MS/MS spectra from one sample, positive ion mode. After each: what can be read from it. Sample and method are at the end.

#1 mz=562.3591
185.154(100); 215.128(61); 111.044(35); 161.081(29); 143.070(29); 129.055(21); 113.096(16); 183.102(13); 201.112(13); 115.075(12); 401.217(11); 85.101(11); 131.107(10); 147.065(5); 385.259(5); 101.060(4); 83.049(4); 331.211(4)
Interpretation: Likely formula C28H48O10 ([M+NH4]+, ion C28H52NO10+). (p = 1.00). Eluted at 10.8 min.
Peaks: 401.217 = C20H33O8+ (loss of C8H19NO2); 385.259 = C21H37O6+ (loss of C7H15NO4); 215.128 = C11H19O4+; 201.112 = C10H17O4+; 185.154 = C11H21O2+; 183.102 = C10H15O3+; 161.081 = C7H13O4+; 143.070 = C7H11O3+; 131.107 = C7H15O2+; 115.075 = C6H11O2+; 113.096 = C7H13O+; 111.044 = C6H7O2+; 101.060 = C5H9O2+; 85.101 = C6H13+; 83.049 = C5H7O+

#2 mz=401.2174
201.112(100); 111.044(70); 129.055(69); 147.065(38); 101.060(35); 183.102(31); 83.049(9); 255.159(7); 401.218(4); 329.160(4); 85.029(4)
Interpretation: Ion formula C20H33O8+; adduct and structure open. Class: Carboxylic acids and derivatives. (p = 1.00). Eluted at 10.8 min.
Peaks: 401.218 = precursor; 255.159 = C14H23O4+ (loss of C6H10O4); 201.112 = C10H17O4+; 183.102 = C10H15O3+; 111.044 = C6H7O2+; 101.060 = C5H9O2+; 83.049 = C5H7O+

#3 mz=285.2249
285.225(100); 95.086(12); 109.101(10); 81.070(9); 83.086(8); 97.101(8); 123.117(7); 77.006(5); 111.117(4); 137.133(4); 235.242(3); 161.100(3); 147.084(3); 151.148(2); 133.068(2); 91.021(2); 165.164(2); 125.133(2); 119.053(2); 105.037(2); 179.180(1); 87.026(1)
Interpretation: Likely formula C17H32OS ([M+H]+, ion C17H33OS+). (p = 0.91). Eluted at 10.9 min.
Peaks: 285.225 = precursor; 235.242 = C17H31+ (loss of H2OS); 179.180 = C13H23+ (loss of C4H10OS); 165.164 = C12H21+ (loss of C5H12OS); 161.100 = C8H17OS+ (loss of C9H16); 151.148 = C11H19+ (loss of C6H14OS); 137.133 = C10H17+ (loss of C7H16OS); 133.068 = C6H13OS+ (loss of C11H20); 125.133 = C9H17+ (loss of C8H16OS); 123.117 = C9H15+ (loss of C8H18OS); 119.053 = C5H11OS+ (loss of C12H22); 111.117 = C8H15+ (loss of C9H18OS); 109.101 = C8H13+ (loss of C9H20OS); 105.037 = C4H9OS+ (loss of C13H24); 97.101 = C7H13+ (loss of C10H20OS); 95.086 = C7H11+ (loss of C10H22OS); 91.021 = C3H7OS+ (loss of C14H26); 87.026 = C4H7S+ (loss of C13H26O); 83.086 = C6H11+; 81.070 = C6H9+; 77.006 = C2H5OS+

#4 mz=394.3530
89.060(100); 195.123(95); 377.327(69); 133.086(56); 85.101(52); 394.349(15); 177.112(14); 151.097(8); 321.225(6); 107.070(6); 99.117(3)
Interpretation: Likely formula C21H44O5 ([M+NH4]+, ion C21H48NO5+). Class: Organooxygen compounds. (p = 0.99). Eluted at 10.9 min.
Ranked candidates for C21H44O5 [M+NH4]+: 2-[2-[2-(2-tridecoxyethoxy)ethoxy]ethoxy]ethanol, CCCCCCCCCCCCCOCCOCCOCCOCCO, p=39%; 2-[2-[2-[2-(11-methyldodecoxy)ethoxy]ethoxy]ethoxy]ethanol, CC(C)CCCCCCCCCCOCCOCCOCCOCCO, p=11%; CCCCCCCCCC(C)CCOCCOCCOCCOCCO (in silico), p=3%; not listed, p=47%
Peaks: 394.349 = precursor; 377.327 = C21H45O5+ (loss of NH3); 195.123 = C8H19O5+ (loss of C13H29N); 151.097 = C6H15O4+; 107.070 = C4H11O3+; 85.101 = C6H13+

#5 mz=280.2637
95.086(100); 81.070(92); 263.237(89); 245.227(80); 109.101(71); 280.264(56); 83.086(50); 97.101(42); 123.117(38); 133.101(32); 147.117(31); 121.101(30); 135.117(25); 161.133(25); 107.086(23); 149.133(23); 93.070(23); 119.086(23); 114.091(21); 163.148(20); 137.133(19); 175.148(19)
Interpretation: Ion formula C18H34NO+; adduct and structure open. Class: Fatty Acyls. (p = 0.99). Eluted at 11.0 min.
Peaks: 280.264 = precursor; 263.237 = C18H31O+ (loss of NH3); 245.227 = C18H29+ (loss of H2O + NH3); 163.148 = C12H19+ (loss of C6H15NO); 149.133 = C11H17+ (loss of C7H17NO); 147.117 = C11H15+ (loss of C7H19NO); 137.133 = C10H17+ (loss of C8H17NO); 135.117 = C10H15+ (loss of C8H19NO); 133.101 = C10H13+ (loss of C8H21NO); 123.117 = C9H15+ (loss of C9H19NO); 121.101 = C9H13+ (loss of C9H21NO); 119.086 = C9H11+ (loss of C9H23NO); 114.091 = C6H12NO+ (loss of C12H22); 109.101 = C8H13+ (loss of C10H21NO); 107.086 = C8H11+ (loss of C10H23NO); 97.101 = C7H13+ (loss of C11H21NO); 95.086 = C7H11+ (loss of C11H23NO); 93.070 = C7H9+ (loss of C11H25NO); 83.086 = C6H11+ (loss of C12H23NO); 81.070 = C6H9+ (loss of C12H25NO)

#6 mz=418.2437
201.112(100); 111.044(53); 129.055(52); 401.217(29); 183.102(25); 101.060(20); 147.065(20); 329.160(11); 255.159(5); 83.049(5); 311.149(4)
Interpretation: Formula C20H32O8, ion [M+NH4]+. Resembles (AA-BD)2 cylic (O=C1CCCCC(=O)OCCCCOC(=O)CCCCC(=O)OCCCCO1) but not peak for peak; possibly an isomer. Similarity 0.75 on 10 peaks. Eluted at 11.0 min.
Peaks: 401.217 = C20H33O8+ (loss of NH3); 255.159 = C14H23O4+ (loss of C6H13NO4); 201.112 = C10H17O4+; 183.102 = C10H15O3+; 111.044 = C6H7O2+; 101.060 = C5H9O2+; 83.049 = C5H7O+

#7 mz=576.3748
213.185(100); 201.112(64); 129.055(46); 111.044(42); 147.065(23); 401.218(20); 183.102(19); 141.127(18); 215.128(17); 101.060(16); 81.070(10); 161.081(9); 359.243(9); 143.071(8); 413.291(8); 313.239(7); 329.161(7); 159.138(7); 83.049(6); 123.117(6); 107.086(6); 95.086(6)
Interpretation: Likely formula C29H50O10 ([M+NH4]+, ion C29H54NO10+). Class: Carboxylic acids and derivatives. (p = 1.00). Eluted at 10.8 min.
Peaks: 413.291 = C23H41O6+ (loss of C6H13NO4); 401.218 = C20H33O8+ (loss of C9H21NO2); 359.243 = C19H35O6+; 329.161 = C16H25O7+; 215.128 = C11H19O4+; 213.185 = C13H25O2+; 201.112 = C10H17O4+; 183.102 = C10H15O3+; 161.081 = C7H13O4+; 159.138 = C9H19O2+; 143.071 = C7H11O3+; 141.127 = C9H17O+; 123.117 = C9H15+; 111.044 = C6H7O2+; 107.086 = C8H11+; 101.060 = C5H9O2+; 95.086 = C7H11+; 83.049 = C5H7O+; 81.070 = C6H9+

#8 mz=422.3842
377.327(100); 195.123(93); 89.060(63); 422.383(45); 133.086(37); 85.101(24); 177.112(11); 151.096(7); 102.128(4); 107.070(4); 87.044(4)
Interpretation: Likely formula C23H48O5 ([M+NH4]+, ion C23H52NO5+). Class: Organooxygen compounds. (p = 0.98). Eluted at 10.9 min.
Ranked candidates for C23H48O5 [M+NH4]+: 2-[2-[2-(2-pentadecoxyethoxy)ethoxy]ethoxy]ethanol, CCCCCCCCCCCCCCCOCCOCCOCCOCCO, p=45%; CCCCCCCCCCCC(C)CCOCCOCCOCCOCCO (in silico), p=3%; not listed, p=52%
Peaks: 422.383 = precursor; 377.327 = C21H45O5+ (loss of C2H7N); 195.123 = C8H19O5+; 151.096 = C6H15O4+; 107.070 = C4H11O3+; 85.101 = C6H13+

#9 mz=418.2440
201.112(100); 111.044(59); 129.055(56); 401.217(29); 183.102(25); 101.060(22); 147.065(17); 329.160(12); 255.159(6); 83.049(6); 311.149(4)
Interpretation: Formula C20H32O8, ion [M+NH4]+. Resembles (AA-BD)2 cylic (O=C1CCCCC(=O)OCCCCOC(=O)CCCCC(=O)OCCCCO1) but not peak for peak; possibly an isomer. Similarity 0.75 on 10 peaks. Eluted at 10.9 min.
Peaks: 401.217 = C20H33O8+ (loss of NH3); 255.159 = C14H23O4+ (loss of C6H13NO4); 201.112 = C10H17O4+; 183.102 = C10H15O3+; 111.044 = C6H7O2+; 101.060 = C5H9O2+; 83.049 = C5H7O+

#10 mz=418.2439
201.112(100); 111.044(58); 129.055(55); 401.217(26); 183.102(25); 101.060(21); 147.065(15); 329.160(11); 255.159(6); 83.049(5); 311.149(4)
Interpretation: Level 3: C20H32O8 | [M+NH4]+ | (AA-BD)2 cylic or isomer | O=C1CCCCC(=O)OCCCCOC(=O)CCCCC(=O)OCCCCO1. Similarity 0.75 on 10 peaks. Eluted at 10.8 min.
Peaks: 401.217 = C20H33O8+ (loss of NH3); 255.159 = C14H23O4+ (loss of C6H13NO4); 201.112 = C10H17O4+; 183.102 = C10H15O3+; 111.044 = C6H7O2+; 101.060 = C5H9O2+; 83.049 = C5H7O+

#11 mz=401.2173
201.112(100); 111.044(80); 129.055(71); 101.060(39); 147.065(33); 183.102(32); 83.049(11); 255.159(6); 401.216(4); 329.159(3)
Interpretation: Ion formula C20H33O8+; adduct and structure open. Class: Carboxylic acids and derivatives. (p = 1.00). Eluted at 10.9 min.
Peaks: 401.216 = precursor; 255.159 = C14H23O4+ (loss of C6H10O4); 201.112 = C10H17O4+; 183.102 = C10H15O3+; 111.044 = C6H7O2+; 101.060 = C5H9O2+; 83.049 = C5H7O+

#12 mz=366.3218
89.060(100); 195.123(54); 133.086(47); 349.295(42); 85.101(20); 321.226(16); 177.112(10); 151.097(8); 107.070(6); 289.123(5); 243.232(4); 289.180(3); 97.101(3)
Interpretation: Likely formula C19H40O5 ([M+NH4]+, ion C19H44NO5+). Class: Organooxygen compounds. (p = 0.98). Eluted at 10.8 min.
Ranked candidates for C19H40O5 [M+NH4]+: 2-[2-[2-(2-undecoxyethoxy)ethoxy]ethoxy]ethanol, CCCCCCCCCCCOCCOCCOCCOCCO, p=49%; not listed, p=51%
Peaks: 349.295 = C19H41O5+ (loss of NH3); 195.123 = C8H19O5+ (loss of C11H25N); 151.097 = C6H15O4+; 107.070 = C4H11O3+; 85.101 = C6H13+

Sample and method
Source given for the study: environmental samples
Acquired on: Q Exactive
Study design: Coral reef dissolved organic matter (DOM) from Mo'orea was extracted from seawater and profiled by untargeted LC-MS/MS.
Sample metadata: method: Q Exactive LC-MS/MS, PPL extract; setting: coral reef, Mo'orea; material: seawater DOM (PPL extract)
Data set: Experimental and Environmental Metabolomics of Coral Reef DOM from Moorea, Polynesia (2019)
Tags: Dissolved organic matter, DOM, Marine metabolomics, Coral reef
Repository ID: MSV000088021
